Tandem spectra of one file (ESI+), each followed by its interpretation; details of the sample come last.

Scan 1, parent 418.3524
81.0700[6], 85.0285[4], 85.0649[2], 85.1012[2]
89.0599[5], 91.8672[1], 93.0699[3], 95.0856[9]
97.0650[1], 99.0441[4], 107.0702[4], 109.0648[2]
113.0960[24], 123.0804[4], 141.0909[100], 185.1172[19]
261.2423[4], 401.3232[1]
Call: Ion C23H48NO5+, likely [M+NH4]+ of C23H44O5; structure open. Observed at 401 s.
Peaks: 185.1172 C10H17O3+; 141.0909 C8H13O2+; 123.0804 C8H11O+; 113.0960 C7H13O+; 99.0441 C5H7O2+; 95.0856 C7H11+; 81.0700 C6H9+

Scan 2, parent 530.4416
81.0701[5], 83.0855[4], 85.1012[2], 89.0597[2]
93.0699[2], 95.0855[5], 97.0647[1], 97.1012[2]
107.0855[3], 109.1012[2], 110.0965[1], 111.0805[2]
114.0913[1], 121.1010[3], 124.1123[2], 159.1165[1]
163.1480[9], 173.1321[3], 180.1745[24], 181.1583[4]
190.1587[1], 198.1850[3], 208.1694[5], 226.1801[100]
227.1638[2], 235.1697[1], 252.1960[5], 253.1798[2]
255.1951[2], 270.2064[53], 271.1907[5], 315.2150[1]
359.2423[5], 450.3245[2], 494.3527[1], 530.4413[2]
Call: Ion formula C30H60NO6+; adduct and structure open. Observed at 406 s.
Peaks: 530.4413 C30H60NO6+ (precursor); 359.2423 C19H35O6+; 271.1907 C15H27O4+; 270.2064 C15H28NO3+; 252.1960 C15H26NO2+; 226.1801 C13H24NO2+; 208.1694 C13H22NO+; 180.1745 C12H22N+; 163.1480 C12H19+; 95.0855 C7H11+; 83.0855 C6H11+; 81.0701 C6H9+

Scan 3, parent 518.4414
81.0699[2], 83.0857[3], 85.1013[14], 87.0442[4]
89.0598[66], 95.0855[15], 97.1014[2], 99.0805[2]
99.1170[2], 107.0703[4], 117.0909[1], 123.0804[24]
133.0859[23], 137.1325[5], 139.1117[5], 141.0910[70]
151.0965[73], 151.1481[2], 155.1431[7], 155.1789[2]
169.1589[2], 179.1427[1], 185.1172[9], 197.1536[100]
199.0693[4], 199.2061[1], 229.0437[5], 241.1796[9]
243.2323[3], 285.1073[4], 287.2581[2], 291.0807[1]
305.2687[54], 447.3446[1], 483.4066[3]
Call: Ion C29H60NO6+, likely [M+NH4]+ of C29H56O6; structure open. Observed at 425 s.
Peaks: 305.2687 C17H37O4+; 241.1796 C14H25O3+; 197.1536 C12H21O2+; 185.1172 C10H17O3+; 155.1431 C10H19O+; 151.0965 C6H15O4+; 141.0910 C8H13O2+; 139.1117 C9H15O+; 137.1325 C10H17+; 123.0804 C8H11O+; 107.0703 C4H11O3+; 95.0855 C7H11+; 85.1013 C6H13+

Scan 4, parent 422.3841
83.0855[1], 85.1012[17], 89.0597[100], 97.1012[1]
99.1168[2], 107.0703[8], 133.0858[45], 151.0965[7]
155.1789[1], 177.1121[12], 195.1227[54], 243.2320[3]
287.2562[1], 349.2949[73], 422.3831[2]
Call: Ion C23H52NO5+, likely [M+NH4]+ of C23H48O5; structure open. Observed at 409 s.
Peaks: 422.3831 C23H52NO5+ (precursor); 349.2949 C19H41O5+ (C4H11N lost); 195.1227 C8H19O5+; 151.0965 C6H15O4+; 107.0703 C4H11O3+; 85.1012 C6H13+
Ranked candidates for C23H48O5 [M+NH4]+: 2-[2-[2-(2-pentadecoxyethoxy)ethoxy]ethoxy]ethanol, CCCCCCCCCCCCCCCOCCOCCOCCOCCO: 0.52; other: 0.48

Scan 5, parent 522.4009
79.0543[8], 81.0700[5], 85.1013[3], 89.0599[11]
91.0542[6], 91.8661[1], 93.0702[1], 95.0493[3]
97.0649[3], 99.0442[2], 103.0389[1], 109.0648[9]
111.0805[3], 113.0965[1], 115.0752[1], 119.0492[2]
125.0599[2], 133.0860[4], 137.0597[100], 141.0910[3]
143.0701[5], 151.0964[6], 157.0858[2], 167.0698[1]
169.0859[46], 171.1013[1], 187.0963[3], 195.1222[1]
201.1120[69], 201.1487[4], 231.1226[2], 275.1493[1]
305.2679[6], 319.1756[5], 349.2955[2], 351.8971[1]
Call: Ion C27H56NO8+, likely [M+NH4]+ of C27H52O8; structure open. Observed at 391 s.
Peaks: 305.2679 C17H37O4+; 201.1487 C11H21O3+; 201.1120 C10H17O4+; 169.0859 C9H13O3+; 151.0964 C6H15O4+; 143.0701 C7H11O3+; 137.0597 C8H9O2+; 109.0648 C7H9O+; 91.0542 C7H7+; 81.0700 C6H9+; 79.0543 C6H7+

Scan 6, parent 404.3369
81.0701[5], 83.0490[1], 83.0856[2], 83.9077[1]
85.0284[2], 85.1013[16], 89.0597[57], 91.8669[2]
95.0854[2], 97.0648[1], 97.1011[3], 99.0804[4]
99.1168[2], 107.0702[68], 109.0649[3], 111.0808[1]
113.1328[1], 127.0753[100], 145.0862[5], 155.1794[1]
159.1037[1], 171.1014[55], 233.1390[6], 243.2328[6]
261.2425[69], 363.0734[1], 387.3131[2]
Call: Best formula C22H42O5 as [M+NH4]+; not identified further. Observed at 393 s.
Peaks: 261.2425 C15H33O3+; 243.2328 C15H31O2+; 233.1390 C11H21O5+; 171.1014 C9H15O3+; 145.0862 C7H13O3+; 127.0753 C7H11O2+; 107.0702 C4H11O3+; 99.0804 C6H11O+; 85.1013 C6H13+; 81.0701 C6H9+

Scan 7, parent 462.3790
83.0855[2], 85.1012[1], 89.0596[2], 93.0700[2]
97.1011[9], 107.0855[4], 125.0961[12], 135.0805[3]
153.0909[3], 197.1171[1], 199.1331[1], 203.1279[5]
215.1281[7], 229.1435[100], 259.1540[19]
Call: Ion C25H52NO6+, likely [M+NH4]+ of C25H48O6; structure open. Observed at 410 s.
Peaks: 229.1435 C12H21O4+; 215.1281 C11H19O4+; 203.1279 C10H19O4+; 125.0961 C8H13O+; 107.0855 C8H11+; 97.1011 C7H13+

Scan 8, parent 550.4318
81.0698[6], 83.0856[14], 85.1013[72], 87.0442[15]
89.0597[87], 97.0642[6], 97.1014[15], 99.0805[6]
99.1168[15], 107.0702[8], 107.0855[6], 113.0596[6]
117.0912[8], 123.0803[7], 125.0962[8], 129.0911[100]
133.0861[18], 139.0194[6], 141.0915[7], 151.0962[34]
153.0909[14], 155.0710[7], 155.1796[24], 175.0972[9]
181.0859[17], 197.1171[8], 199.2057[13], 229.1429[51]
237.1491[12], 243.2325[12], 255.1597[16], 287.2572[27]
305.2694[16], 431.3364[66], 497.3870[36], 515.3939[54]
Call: Ion C29H60NO8+, likely [M+NH4]+ of C29H56O8; structure open. Observed at 400 s.
Peaks: 515.3939 C29H55O7+ (H2O + NH3 lost); 431.3364 C24H47O6+; 305.2694 C17H37O4+; 287.2572 C17H35O3+; 255.1597 C14H23O4+; 243.2325 C15H31O2+; 237.1491 C14H21O3+; 229.1429 C12H21O4+; 199.2057 C13H27O+; 197.1171 C11H17O3+; 181.0859 C10H13O3+; 175.0972 C8H15O4+; 155.1796 C11H23+; 155.0710 C8H11O3+; 153.0909 C9H13O2+; 151.0962 C6H15O4+; 141.0915 C8H13O2+; 129.0911 C7H13O2+; 125.0962 C8H13O+; 123.0803 C8H11O+; 117.0912 C6H13O2+; 113.0596 C6H9O2+; 107.0855 C8H11+; 107.0702 C4H11O3+; 99.1168 C7H15+; 99.0805 C6H11O+; 97.1014 C7H13+; 97.0642 C6H9O+; 87.0442 C4H7O2+; 85.1013 C6H13+; 83.0856 C6H11+; 81.0698 C6H9+

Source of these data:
Source given for the study: environmental samples
MS platform: Q Exactive
Study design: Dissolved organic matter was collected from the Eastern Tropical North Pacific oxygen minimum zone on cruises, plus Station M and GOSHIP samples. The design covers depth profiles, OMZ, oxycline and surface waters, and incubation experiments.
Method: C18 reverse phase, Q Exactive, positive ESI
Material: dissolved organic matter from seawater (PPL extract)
Extract: solid phase extraction (PPL), methanol
Study: Lab ETNP 2017 and 2018
